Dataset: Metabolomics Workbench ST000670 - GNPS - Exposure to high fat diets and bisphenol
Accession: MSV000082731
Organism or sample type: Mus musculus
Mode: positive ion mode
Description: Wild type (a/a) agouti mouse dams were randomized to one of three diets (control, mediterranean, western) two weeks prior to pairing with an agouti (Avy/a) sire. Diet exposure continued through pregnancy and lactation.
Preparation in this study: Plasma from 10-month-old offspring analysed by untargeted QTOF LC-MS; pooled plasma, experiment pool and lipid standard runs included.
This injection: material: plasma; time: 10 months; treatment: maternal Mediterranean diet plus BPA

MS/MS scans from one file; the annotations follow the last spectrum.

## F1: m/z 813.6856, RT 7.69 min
high (50-100%):
184.0732 [C5H15NO4P+] 813.6736
mid (15-50%):
776.6135
low (0-15%):
185.0759 721.5043
## F2: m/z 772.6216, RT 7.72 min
high (50-100%):
772.6199 [C44H87NO7P+ (precursor)]
mid (15-50%):
184.0730 [C5H15NO4P+] 752.6393
low (0-15%):
250.2531 [C17H32N+] 572.5732 [C39H74NO+] 574.5870 590.5861 [C39H76NO2+] 592.5964 607.3903 608.5993 [C39H78NO3+] 629.5742 631.5632 [C41H75O4+] 663.4474 708.5085 750.5559 750.6228 754.6476 770.6227
## F3: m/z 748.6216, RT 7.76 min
high (50-100%):
748.6223 [C42H87NO7P+ (precursor)]
mid (15-50%):
184.0732 [C5H15NO4P+] 641.5117
low (0-15%):
590.5722

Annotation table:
F1 (813.6856): Level 3: SM 42:2;O2 | C47H93N2O6P | [M+H]+. Sum composition; the individual chains are not resolved.
F2 (772.6216): Lipid: PC O-36:2 (C44H86NO7P, [M+H]+). Only the total of carbons and double bonds is known.
F3 (748.6216): ether phosphatidylcholine; PC O-34:0; C42H86NO7P; [M+H]+.
